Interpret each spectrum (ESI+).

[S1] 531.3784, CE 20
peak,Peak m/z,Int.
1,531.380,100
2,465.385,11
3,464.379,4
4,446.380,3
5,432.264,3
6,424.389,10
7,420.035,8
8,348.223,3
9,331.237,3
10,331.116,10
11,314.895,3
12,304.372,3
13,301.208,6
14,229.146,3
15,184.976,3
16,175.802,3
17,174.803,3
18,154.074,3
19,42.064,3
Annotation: No annotation. tR 19.8 min.

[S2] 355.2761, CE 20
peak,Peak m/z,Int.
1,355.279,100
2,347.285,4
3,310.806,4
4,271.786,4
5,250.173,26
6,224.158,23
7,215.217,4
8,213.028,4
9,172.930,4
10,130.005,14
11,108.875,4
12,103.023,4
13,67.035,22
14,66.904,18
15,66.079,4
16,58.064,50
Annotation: Unknown. tR 19.8 min.

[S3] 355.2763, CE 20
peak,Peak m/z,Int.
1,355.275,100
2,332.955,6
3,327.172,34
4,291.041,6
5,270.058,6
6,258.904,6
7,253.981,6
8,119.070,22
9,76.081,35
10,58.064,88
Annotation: No annotation. tR 19.8 min.

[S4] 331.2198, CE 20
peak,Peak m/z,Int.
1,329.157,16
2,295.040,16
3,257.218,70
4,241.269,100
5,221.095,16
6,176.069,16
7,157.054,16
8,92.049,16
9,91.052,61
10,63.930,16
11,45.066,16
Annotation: Not annotated. tR 19.8 min.

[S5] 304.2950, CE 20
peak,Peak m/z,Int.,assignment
1,304.296,89,C21H38N+ precursor
2,263.216,7,
3,212.236,52,C14H30N+ (loss of C7H8)
4,91.052,100,C7H7+
5,90.979,44,
6,86.029,32,
7,58.064,98,C3H8N+
Annotation: Benzododecinium, CCCCCCCCCCCC[N+](C)(C)Cc1ccccc1 or a close isomer (C21H38N, [M]+). tR 19.9 min.
Structure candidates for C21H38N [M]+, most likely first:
  Benzododecinium, CCCCCCCCCCCC[N+](C)(C)Cc1ccccc1: 94%
  other: 6%

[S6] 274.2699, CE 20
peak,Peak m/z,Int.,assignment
1,274.271,100,C16H36NO2+ precursor
2,265.050,3,
3,256.261,7,C16H34NO+ (loss of H2O)
4,201.128,3,
5,193.826,3,
6,177.938,3,
7,161.038,3,
8,133.972,3,
9,128.934,3,
10,88.073,17,
11,70.064,22,C4H8N+
12,57.068,13,C4H9+
13,55.053,15,C4H7+
14,43.054,44,C3H7+
15,41.038,15,C3H5+
Annotation: Ion formula C16H36NO2+; adduct and structure open. tR 20.1 min.
Structure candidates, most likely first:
  Lauryldiethanolamine, CCCCCCCCCCCCN(CCO)CCO as [M+H]+: 19%
  Palmitic acid, CCCCCCCCCCCCCCCC(=O)O as [M+NH4]+: 12%
  other: 69%

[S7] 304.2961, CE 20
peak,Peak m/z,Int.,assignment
1,304.295,100,
2,277.745,5,
3,237.132,5,
4,214.170,5,
5,212.235,59,C14H30N+ (loss of C7H8)
6,202.825,5,
7,137.949,5,
8,95.953,5,
9,91.055,71,C7H7+
10,80.066,5,
11,66.050,5,
12,65.038,67,C5H5+
13,58.079,32,
14,58.064,77,C3H8N+
15,57.079,32,
16,46.067,13,C2H8N+
Annotation: Ion formula C21H38N+; adduct and structure open. Likely class: Benzene and substituted derivatives. tR 20.2 min.

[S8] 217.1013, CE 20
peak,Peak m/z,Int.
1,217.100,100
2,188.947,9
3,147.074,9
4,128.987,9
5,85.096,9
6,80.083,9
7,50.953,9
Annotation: No annotation. tR 20.2 min.

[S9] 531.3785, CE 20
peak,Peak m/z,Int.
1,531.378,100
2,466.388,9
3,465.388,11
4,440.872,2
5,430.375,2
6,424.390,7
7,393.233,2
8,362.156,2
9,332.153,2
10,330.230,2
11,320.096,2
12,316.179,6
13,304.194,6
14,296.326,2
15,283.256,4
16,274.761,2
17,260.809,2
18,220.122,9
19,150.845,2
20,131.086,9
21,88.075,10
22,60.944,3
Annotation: Unassigned. tR 20.2 min.

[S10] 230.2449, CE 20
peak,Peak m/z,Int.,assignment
1,230.246,64,C14H32NO+ precursor
2,212.234,54,C14H30N+ (loss of H2O)
3,201.096,21,
4,195.054,10,
5,70.065,82,C4H8N+
6,58.077,33,
7,58.064,100,C3H8N+
8,57.069,44,C4H9+
9,56.051,10,C3H6N+
10,45.033,69,C2H5O+
11,44.049,52,C2H6N+
12,42.013,10,
Annotation: Tentative composition C14H32NO+. tR 20.3 min.

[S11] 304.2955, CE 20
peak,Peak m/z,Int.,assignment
1,304.298,38,C21H38N+ precursor
2,240.845,6,
3,217.998,6,
4,212.235,63,C14H30N+ (loss of C7H8)
5,91.052,58,
6,71.024,6,
7,62.981,29,
8,58.078,40,
9,58.065,100,C3H8N+
Annotation: Benzododecinium, CCCCCCCCCCCC[N+](C)(C)Cc1ccccc1 or a close isomer (C21H38N, [M]+). Likely class: Benzene and substituted derivatives. tR 20.3 min.
Structure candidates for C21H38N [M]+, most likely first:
  Benzododecinium, CCCCCCCCCCCC[N+](C)(C)Cc1ccccc1: 92%
  other: 8%

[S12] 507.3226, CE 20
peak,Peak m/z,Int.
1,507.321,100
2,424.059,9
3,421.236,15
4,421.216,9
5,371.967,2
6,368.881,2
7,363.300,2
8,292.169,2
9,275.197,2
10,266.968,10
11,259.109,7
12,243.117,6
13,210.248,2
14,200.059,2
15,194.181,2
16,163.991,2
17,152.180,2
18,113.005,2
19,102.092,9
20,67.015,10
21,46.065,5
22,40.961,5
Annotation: Unassigned. tR 20.4 min.

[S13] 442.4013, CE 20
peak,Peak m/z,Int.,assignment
1,442.400,14,C30H52NO+ precursor
2,426.389,3,
3,426.370,3,
4,425.396,33,
5,424.390,100,C30H50N+ (loss of H2O)
6,375.248,2,
7,304.964,2,
8,266.295,2,
9,177.146,2,
10,176.144,23,C12H18N+
11,167.159,2,
12,166.158,2,
13,158.133,17,
14,121.062,4,
15,81.076,3,
16,75.026,9,
17,71.085,4,
18,59.030,7,
19,57.070,10,C4H9+
20,46.064,5,C2H8N+
21,43.053,6,C3H7+
22,41.038,7,C3H5+
Annotation: Formula only (level 4): C30H51NO, [M+H]+. tR 20.4 min.

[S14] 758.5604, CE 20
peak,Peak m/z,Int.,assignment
1,758.564,16,C42H81NO8P+ precursor
2,756.637,5,
3,756.595,6,
4,756.467,3,
5,688.566,3,
6,633.507,4,
7,591.488,5,C37H68O3P+
8,577.505,4,
9,576.270,3,
10,552.960,3,
11,513.246,3,
12,441.268,4,
13,393.226,5,
14,389.223,7,
15,369.351,4,
16,311.325,7,
17,185.078,8,C9H13O4+
18,184.071,100,C5H15NO4P+
19,157.097,7,
20,135.000,4,
21,102.091,4,
22,46.063,6,C2H8N+
Annotation: Fragments are those of a phosphatidylcholine. Mass fits PC 34:2, C42H80NO8P, as [M+H]+. tR 20.5 min.

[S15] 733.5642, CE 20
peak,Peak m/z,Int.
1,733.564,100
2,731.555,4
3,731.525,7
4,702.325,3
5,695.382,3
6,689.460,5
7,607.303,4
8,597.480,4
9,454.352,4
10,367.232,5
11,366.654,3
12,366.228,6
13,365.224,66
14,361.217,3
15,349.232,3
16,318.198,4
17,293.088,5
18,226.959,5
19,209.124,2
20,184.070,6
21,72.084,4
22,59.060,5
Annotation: Not annotated. tR 20.5 min.

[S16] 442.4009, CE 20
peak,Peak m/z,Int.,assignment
1,442.404,11,C30H52NO+ precursor
2,426.393,5,
3,426.372,4,
4,425.435,2,
5,425.395,25,
6,424.390,100,C30H50N+ (loss of H2O)
7,176.144,16,C12H18N+
8,158.133,7,
9,140.091,3,
10,85.100,3,
11,75.025,11,
12,74.042,4,
13,73.032,3,
14,71.086,3,
15,59.032,3,
16,57.069,18,C4H9+
17,55.053,3,
18,46.064,5,C2H8N+
19,45.032,2,
20,43.054,13,C3H7+
21,42.033,2,
22,41.037,2,
Annotation: Level 4: C30H51NO | [M+H]+. tR 20.6 min.

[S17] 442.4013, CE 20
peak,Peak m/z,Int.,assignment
1,442.401,19,C30H52NO+ precursor
2,426.389,4,
3,425.395,19,
4,424.437,3,
5,424.391,100,C30H50N+ (loss of H2O)
6,375.202,3,
7,315.149,3,
8,225.117,3,
9,176.143,16,C12H18N+
10,159.140,11,
11,158.134,16,
12,111.114,3,
13,85.099,9,C6H13+
14,75.024,3,
15,74.057,3,
16,71.103,3,
17,58.073,3,
18,57.069,13,C4H9+
19,46.065,9,C2H8N+
20,45.032,3,
21,43.054,5,C3H7+
22,41.038,9,C3H5+
Annotation: Formula C30H51NO ([M+H]+), rings plus double bonds: 6. No structure assigned. tR 20.6 min.

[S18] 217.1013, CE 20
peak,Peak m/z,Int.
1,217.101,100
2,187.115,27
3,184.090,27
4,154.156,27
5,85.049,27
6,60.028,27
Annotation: Unassigned. tR 20.7 min.

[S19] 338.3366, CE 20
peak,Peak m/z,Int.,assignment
1,338.336,51,
2,321.311,21,C22H41O+ (loss of NH3)
3,304.305,11,
4,303.300,17,C22H39+ (loss of H2O + NH3)
5,177.161,15,C13H21+
6,128.105,11,C7H14NO+
7,114.091,12,C6H12NO+
8,100.074,11,C5H10NO+
9,97.101,12,C7H13+
10,95.084,11,C7H11+
11,83.084,17,C6H11+
12,81.069,20,C6H9+
13,79.053,14,C6H7+
14,71.084,25,C5H11+
15,69.069,35,C5H9+
16,57.069,100,C4H9+
17,55.054,67,C4H7+
18,55.017,15,C3H3O+
19,53.002,11,C3HO+
20,44.057,15,
21,43.054,34,C3H7+
22,41.038,44,C3H5+
Annotation: Ion C22H44NO+, likely [M+H]+ of C22H43NO; structure open. tR 20.7 min.

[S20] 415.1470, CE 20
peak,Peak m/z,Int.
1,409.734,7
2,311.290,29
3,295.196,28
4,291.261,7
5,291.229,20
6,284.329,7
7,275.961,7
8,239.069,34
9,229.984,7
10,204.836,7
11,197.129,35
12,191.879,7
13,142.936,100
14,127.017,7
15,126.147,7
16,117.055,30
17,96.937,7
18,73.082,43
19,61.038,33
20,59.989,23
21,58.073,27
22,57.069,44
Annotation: Unknown. tR 20.7 min.

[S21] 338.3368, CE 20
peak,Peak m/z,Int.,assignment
1,338.337,58,C22H44NO+ precursor
2,321.308,29,
3,304.303,9,
4,303.299,19,
5,219.207,9,
6,170.152,14,C10H20NO+
7,167.138,10,
8,142.122,13,C8H16NO+
9,123.116,11,C9H15+
10,107.084,18,C8H11+
11,97.101,18,C7H13+
12,83.084,38,C6H11+
13,71.084,10,C5H11+
14,69.069,79,C5H9+
15,67.053,13,C5H7+
16,57.069,88,C4H9+
17,56.056,11,
18,55.053,100,C4H7+
19,44.012,11,CH2NO+
20,43.053,74,C3H7+
21,43.018,9,C2H3O+
22,41.038,64,C3H5+
Annotation: Ion C22H44NO+, likely [M+H]+ of C22H43NO; structure open. tR 20.7 min.

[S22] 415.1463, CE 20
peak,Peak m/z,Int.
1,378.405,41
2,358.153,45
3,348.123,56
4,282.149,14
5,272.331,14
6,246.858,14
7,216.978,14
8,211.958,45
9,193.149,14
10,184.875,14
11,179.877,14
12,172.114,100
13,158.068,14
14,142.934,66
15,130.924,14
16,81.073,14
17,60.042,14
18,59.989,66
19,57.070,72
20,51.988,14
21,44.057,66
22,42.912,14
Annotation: Unassigned. tR 20.7 min.

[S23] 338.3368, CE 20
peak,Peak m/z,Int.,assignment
1,338.338,52,C22H44NO+ precursor
2,321.311,19,C22H41O+ (loss of NH3)
3,304.305,12,
4,303.302,19,C22H39+ (loss of H2O + NH3)
5,191.174,8,
6,123.115,10,C9H15+
7,114.089,10,C6H12NO+
8,97.100,11,C7H13+
9,95.083,11,
10,83.084,41,C6H11+
11,81.069,14,C6H9+
12,69.069,70,C5H9+
13,67.054,28,C5H7+
14,58.071,9,
15,57.069,100,C4H9+
16,55.061,12,
17,55.053,83,C4H7+
18,53.041,10,
19,44.012,15,CH2NO+
20,43.054,79,C3H7+
21,42.042,14,
22,41.038,52,C3H5+
Annotation: Ion C22H44NO+, likely [M+H]+ of C22H43NO; structure open. tR 20.7 min.

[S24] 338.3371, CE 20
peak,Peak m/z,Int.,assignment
1,338.337,58,C22H44NO+ precursor
2,321.306,11,
3,303.300,12,C22H39+ (loss of H2O + NH3)
4,149.131,17,C11H17+
5,139.110,16,C9H15O+
6,137.132,11,C10H17+
7,135.115,14,C10H15+
8,135.001,21,
9,128.106,11,C7H14NO+
10,95.084,10,C7H11+
11,83.083,9,C6H11+
12,71.085,24,C5H11+
13,69.069,45,C5H9+
14,67.053,24,C5H7+
15,57.069,79,C4H9+
16,57.033,17,C3H5O+
17,55.064,16,
18,55.053,100,C4H7+
19,44.012,20,CH2NO+
20,43.053,49,C3H7+
21,43.017,13,C2H3O+
22,41.039,26,C3H5+
Annotation: Ion C22H44NO+, likely [M+H]+ of C22H43NO; structure open. tR 20.7 min.

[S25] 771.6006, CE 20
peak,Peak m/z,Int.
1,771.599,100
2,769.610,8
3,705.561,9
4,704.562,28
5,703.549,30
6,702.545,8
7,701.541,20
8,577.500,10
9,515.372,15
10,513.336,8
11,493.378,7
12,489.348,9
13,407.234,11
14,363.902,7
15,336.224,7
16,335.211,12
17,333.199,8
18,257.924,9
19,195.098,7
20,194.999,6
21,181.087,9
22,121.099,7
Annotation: Unknown. tR 20.7 min.

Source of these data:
Sample origin: Homo sapiens
Mass spectrometer: Bruker TIMS tof MS
Sample: extract: untreated raw urine; material: urine; sample source: Urine; chromatography: Reversed phase; Bruker Intensity Solo 1.8 C18-2 (2.1 × 100 mm 1.8 μm 90 Å)
Title: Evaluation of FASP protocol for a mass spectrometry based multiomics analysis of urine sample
